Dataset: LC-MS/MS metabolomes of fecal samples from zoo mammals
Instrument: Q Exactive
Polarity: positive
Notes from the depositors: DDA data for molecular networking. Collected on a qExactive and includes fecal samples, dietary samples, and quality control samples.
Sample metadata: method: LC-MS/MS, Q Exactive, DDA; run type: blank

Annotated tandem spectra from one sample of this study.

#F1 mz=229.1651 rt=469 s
55.0625	5
115.0865	100	C5H11N2O+
116.9516	8
117.9594	10
118.9672	11
119.9753	11
145.9538	8
163.9648	35
195.8510	7
Composition C10H21N4O2+; not identified further.

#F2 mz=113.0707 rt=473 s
54.0341	2	C3H4N+
56.0498	9	C3H6N+
58.0655	1	C3H8N+
69.0336	1	C4H5O+
70.0525	1
70.0651	2	C4H8N+
71.0604	7	C3H7N2+
72.0445	1	C3H6NO+
83.0603	14	C4H7N2+
85.0760	12	C4H9N2+
89.0019	1
90.0006	1
91.0010	1
95.0603	1	C5H7N2+
96.0807	2
98.0472	1
113.0708	100	precursor
Composition C5H9N2O+; not identified further.

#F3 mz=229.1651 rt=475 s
51.9228	5
73.0204	6
115.0865	100	C5H11N2O+
116.9513	23
118.9497	9
119.9755	6
141.9837	7
145.9545	13
147.9518	6
163.9653	13
164.9850	12
Composition C10H21N4O2+; not identified further.

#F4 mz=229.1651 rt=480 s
75.9509	5
89.9357	6
115.0866	100	C5H11N2O+
116.9513	7
163.9647	13
164.9848	12
165.9628	9
181.1960	6
211.9144	6
Composition C10H21N4O2+; not identified further.

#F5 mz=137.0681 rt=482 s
51.9555	10
54.0342	18	C3H4N+
55.9348	13
68.0496	65	C4H6N+
81.0698	48	C6H9+
83.0604	13	C4H7N2+
88.9258	12
91.0541	16
94.9237	10
95.0603	100	C5H7N2+
95.0858	44
96.0557	83
96.0682	74
98.0305	11
107.0729	17
109.0761	75	C6H9N2+
110.0714	49
111.9684	25
128.9504	18
137.0704	49	precursor
Composition C7H9N2O+; not identified further.

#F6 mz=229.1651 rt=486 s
55.0508	5
64.0143	6
92.8951	7
115.0868	100	C5H11N2O+
116.9516	13
117.9594	8
163.9649	7
164.9849	13
165.9620	10
Composition C10H21N4O2+; not identified further.

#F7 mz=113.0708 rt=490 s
54.0342	4	C3H4N+
56.0498	9	C3H6N+
58.0654	1
69.0336	1
69.0447	1
70.0528	1
70.0652	5	C4H8N+
71.0604	7	C3H7N2+
72.0445	2	C3H6NO+
72.0808	1
83.0603	33	C4H7N2+
85.0760	10	C4H9N2+
89.0019	1
95.0603	3	C5H7N2+
96.0807	3
113.0709	100	precursor
Composition C5H9N2O+; not identified further.

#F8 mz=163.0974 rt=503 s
54.0342	50	C3H4N+
80.9477	4
81.0447	43	C4H5N2+
82.0526	8
95.0605	7	C5H7N2+
97.0760	3
98.0711	5	C4H8N3+
105.0334	7
107.0603	3
120.0556	4	C6H6N3+
121.0644	6
121.0763	3
121.0945	11
122.0713	91	C6H8N3+
123.0792	16	C6H9N3+•
136.0870	22	C7H10N3+
139.1057	5
140.0819	19
163.0978	100	precursor
Composition C8H11N4+; not identified further.

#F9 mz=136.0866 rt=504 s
54.0341	4	C3H4N+
68.0496	11	C4H6N+
81.0446	3	C4H5N2+
82.0653	1
83.0604	2	C4H7N2+
91.0542	1
93.0448	5	C5H5N2+
94.0400	1
94.0526	2
94.0651	1
95.0604	31	C5H7N2+
96.0445	1
96.0557	3	C4H6N3+
96.0682	20
107.0602	2	C6H7N2+
108.0558	3	C5H6N3+
108.0682	2
109.0761	23	C6H9N2+
110.0713	2	C5H8N3+
119.0605	2	C7H7N2+
120.0556	2	C6H6N3+
134.0712	10
136.0869	100	precursor
Composition C7H10N3+; not identified further.

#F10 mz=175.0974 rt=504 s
81.0445	2	C4H5N2+
83.0604	5	C4H7N2+
93.0446	11	C5H5N2+
107.0603	6	C6H7N2+
111.0551	12
122.0708	3	C6H8N3+
132.0560	4	C7H6N3+
132.0810	13
133.0509	5	C6H5N4+
133.0634	13	C7H7N3+•
134.0711	44	C7H8N3+
135.0035	3
135.0790	38	C7H9N3+•
148.0871	6	C8H10N3+
164.1626	3
175.0978	100	precursor
Composition C9H11N4+; not identified further.

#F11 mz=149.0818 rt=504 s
66.0339	6	C4H4N+
67.0292	100	C3H3N2+
80.0496	4	C5H6N+
81.0446	8	C4H5N2+
95.0605	2
107.0604	18	C6H7N2+
107.9669	4
108.0559	27	C5H6N3+
108.0683	26	C6H8N2+•
109.0761	7	C6H9N2+
122.0713	16	C6H8N3+
123.9641	8
124.9679	8
134.0709	2
140.0819	5
149.0821	93	precursor
Composition C7H9N4+; not identified further.

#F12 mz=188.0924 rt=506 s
67.0294	10	C3H3N2+
80.0496	7	C5H6N+
107.0605	22	C6H7N2+
108.0552	6	C5H6N3+
108.9042	10
120.0558	6	C6H6N3+
122.0715	10	C6H8N3+
123.0668	5	C5H7N4+
124.0874	6
147.0665	7	C7H7N4+
148.0869	30	C8H10N3+
149.0234	18
149.0457	4
149.0823	100	C7H9N4+
149.9309	10
150.0895	8
163.0982	5
173.0825	8
Ion formula probably C9H10N5+.
